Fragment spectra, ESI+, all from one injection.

Scan(Spectrum="S1", ChargeState="1+", ParentMz=372.3857, data=[(370.2955, 3), (356.3820, 3), (355.3776, 28), (354.3741, 100, "C23H48NO+ loss of H2O"), (337.3700, 5), (336.3638, 25, "C23H46N+ loss of 2 H2O"), (325.3659, 12), (324.3640, 54, "C22H46N+ loss of CH4O2"), (310.3487, 10, "C21H44N+ loss of C2H6O2"), (123.1190, 2), (109.1019, 3), (97.1020, 4), (95.0858, 9, "C7H11+"), (83.0850, 2), (81.0709, 6, "C6H9+")])
Likely formula C23H49NO2 ([M+H]+, ion C23H50NO2+). Confidence 0.97. tR 7.9 min.

Scan(Spectrum="S2", ChargeState="1+", ParentMz=650.4775, data=[(511.4637, 10), (510.4598, 38), (509.4568, 100, "C32H61O4+"), (508.5090, 2), (299.2594, 2), (285.2454, 3), (268.2660, 4), (211.2076, 5), (123.1163, 5, "C9H15+"), (109.1020, 5, "C8H13+"), (95.0861, 5, "C7H11+"), (85.1008, 2), (81.0708, 3)])
Fragments are those of a phosphatidylethanolamine. Mass fits PE 29:0, C34H68NO8P, as [M+H]+. tR 7.4 min.

Scan(Spectrum="S3", ChargeState="1+", ParentMz=304.3010, data=[(304.3010, 100, "C21H38N+ precursor"), (289.2374, 1), (288.2332, 9), (284.2919, 2), (261.2392, 3), (260.2368, 24, "C18H30N+ loss of C3H8"), (131.0883, 1), (121.0671, 1), (81.0709, 1, "C6H9+"), (81.0543, 1), (80.0498, 18, "C5H6N+")])
Ion formula C21H38N+; adduct and structure open. Likely class: Pyridines and derivatives. Confidence 1.00. tR 7.5 min.

Scan(Spectrum="S4", ChargeState="1+", ParentMz=344.3171, data=[(327.3085, 7), (326.3057, 40, "C20H40NO2+ loss of H2O"), (308.2964, 15, "C20H38NO+ loss of 2 H2O"), (285.3005, 10), (284.2957, 55, "C18H38NO+ loss of C2H4O2"), (267.2892, 17), (266.2857, 100, "C18H36N+ loss of C2H6O3"), (255.2881, 3), (254.2858, 21, "C17H36N+ loss of C3H6O3"), (123.1173, 3), (109.1024, 8, "C8H13+"), (97.1013, 3), (95.0866, 13, "C7H11+"), (83.0860, 2), (81.0703, 8, "C6H9+"), (70.0658, 4, "C4H8N+"), (67.0551, 3)])
[M+H]+ of Cer 20:0;O2, C20H41NO3. Confidence 0.93. tR 7.3 min.

Scan(Spectrum="S5", ChargeState="1+", ParentMz=338.3542, data=[(338.3551, 24), (322.3270, 3), (321.3269, 12, "C21H41N2+ loss of NH3"), (296.3246, 4), (295.3188, 20), (294.3167, 100, "C20H40N+ loss of CH4N2"), (279.2875, 11), (278.2850, 58, "C19H36N+ loss of C2H8N2"), (268.3015, 14, "C18H38N+ loss of C3H6N2"), (266.2848, 9, "C18H36N+ loss of C3H8N2"), (95.0860, 3), (81.0703, 3)])
Likely formula C21H43N3 ([M+H]+, ion C21H44N3+). Confidence 0.71. tR 7.5 min.
Candidates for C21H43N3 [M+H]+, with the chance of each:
CCCCCCCCC=CCCCCCCCCNC(C)C(=N)N (in silico): 14%
something else: 86%

Scan(Spectrum="S6", ChargeState="1+", ParentMz=705.5569, data=[(566.5441, 8), (565.5405, 42), (564.5374, 100, "C36H70NO3+"), (340.3206, 2), (340.2949, 3), (339.2914, 9, "C21H39O3+"), (322.3135, 3), (298.3122, 3), (280.3023, 2), (267.2326, 2), (185.0778, 2), (184.0742, 36, "C5H15NO4P+")])
Ion formula C38H78N2O7P+; adduct and structure open. Confidence 0.96. tR 8.0 min.

Scan(Spectrum="S7", ChargeState="1+", ParentMz=342.3018, data=[(300.2905, 6, "C18H38NO2+ loss of C2H2O"), (283.2841, 16), (282.2798, 100, "C18H36NO+ loss of C2H4O2"), (270.2816, 7), (264.2700, 5, "C18H34N+ loss of C2H6O3"), (254.2849, 11, "C17H36N+ loss of C3H4O3"), (86.0595, 3)])
Ion formula C20H40NO3+; adduct and structure open. Confidence 1.00. tR 7.6 min.
Candidates, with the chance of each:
CCCCCCCCCCCCCCCC(=O)C(CO)NC(C)=O as [M+H]+ (in silico): 16%
[(2S,3S,4R)-2-amino-3,4-dihydroxyoctadecyl] acetate, CCCCCCCCCCCCCCC(O)C(O)C(N)COC(C)=O as [M+H-H2O]+: 4%
something else: 80%

Scan(Spectrum="S8", ChargeState="1+", ParentMz=326.3065, data=[(326.3072, 21, "C20H40NO2+ precursor"), (310.2864, 18), (309.2823, 78), (308.2957, 100, "C20H38NO+ loss of H2O"), (306.2781, 35), (282.2816, 44), (264.2679, 19), (240.2684, 83, "C16H34N+ loss of C4H6O2"), (184.0730, 25), (135.1169, 27, "C10H15+"), (121.1025, 30, "C9H13+"), (111.1158, 19), (109.1025, 25), (97.1023, 39, "C7H13+"), (95.0861, 52, "C7H11+"), (91.0563, 17), (83.0854, 30, "C6H11+"), (81.0706, 39, "C6H9+")])
Ion formula C20H40NO2+; adduct and structure open. May be an in-source fragment. Confidence 1.00. tR 7.7 min.

Scan(Spectrum="S9", ChargeState="1+", ParentMz=349.3227, data=[(349.3226, 100, "C22H41N2O+ precursor"), (331.3124, 3, "C22H39N2+ loss of H2O"), (306.3173, 1, "C21H40N+ loss of HNCO"), (293.2950, 1, "C19H37N2+ loss of C3H4O"), (264.2695, 1, "C18H34N+ loss of C4H7NO"), (205.1722, 1), (191.1568, 1), (177.1390, 3, "C11H17N2+"), (163.1229, 2, "C10H15N2+"), (149.1073, 1, "C9H13N2+"), (139.0863, 4, "C7H11N2O+"), (136.0982, 1), (135.0919, 4, "C8H11N2+"), (123.0872, 1), (122.0844, 11, "C7H10N2+•"), (121.0764, 4, "C7H9N2+"), (111.0556, 1, "C5H7N2O+"), (96.0814, 1, "C6H10N+")])
Best ion formula, uncertain: C22H41N2O+. Confidence 0.76. tR 7.7 min.

Scan(Spectrum="S10", ChargeState="1+", ParentMz=454.3909, data=[(454.3906, 100, "C27H52NO4+ precursor"), (396.3216, 3), (395.3162, 8, "C24H43O4+ loss of C3H9N"), (339.2893, 2), (311.2221, 3), (297.2073, 4, "C17H29O4+"), (293.2855, 4, "C20H37O+"), (283.1870, 2), (275.2732, 2), (144.1022, 12, "C7H14NO2+"), (135.1164, 2), (123.1180, 2), (121.1000, 2), (111.1161, 2), (97.1019, 2), (95.0862, 4, "C7H11+"), (85.0291, 71, "C4H5O2+"), (81.0708, 2)])
Level 3: CAR 20:1 | C27H51NO4 | [M+H]+. tR 7.6 min.

Scan(Spectrum="S11", ChargeState="1+", ParentMz=299.2591, data=[(169.1596, 17, "C11H21O+"), (161.1323, 17, "C12H17+"), (147.1165, 20, "C11H15+"), (141.1275, 100, "C9H17O+"), (133.1015, 32, "C10H13+"), (123.1178, 54, "C9H15+"), (119.0868, 19, "C9H11+"), (109.1018, 51, "C8H13+"), (107.0862, 43, "C8H11+"), (97.1033, 19), (95.0860, 62, "C7H11+"), (93.0708, 14, "C7H9+"), (91.0546, 17, "C7H7+"), (83.0858, 14, "C6H11+"), (81.0706, 79, "C6H9+"), (79.0548, 22, "C6H7+"), (71.0863, 30, "C5H11+"), (69.0711, 14)])
Ion formula C18H35O3+; adduct and structure open. Likely class: Fatty Acyls. Confidence 1.00. tR 7.4 min.

Scan(Spectrum="S12", ChargeState="1+", ParentMz=693.5550, data=[(691.3699, 18), (639.4547, 3), (638.4525, 16), (554.5423, 6), (553.5391, 38), (552.5360, 100, "C35H70NO3+"), (551.5231, 14), (550.5201, 40, "C35H68NO3+"), (549.5101, 6), (534.5247, 5, "C35H68NO2+"), (515.4625, 4), (514.4611, 20), (348.2900, 4), (326.3070, 10, "C20H40NO2+"), (308.2962, 4, "C20H38NO+"), (284.2956, 3), (184.0740, 5, "C5H15NO4P+"), (146.9824, 4)])
Ion formula C37H78N2O7P+; adduct and structure open. Likely class: Organic phosphoric acids and derivatives. Confidence 0.98. tR 7.7 min.

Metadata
Organism or sample type: Homo sapiens
MS platform: maXis
Treatment: before tooth brushing
Material: saliva
Time: time point 1
Extract: methanol
Project: SEED - Saliva Metabolomics
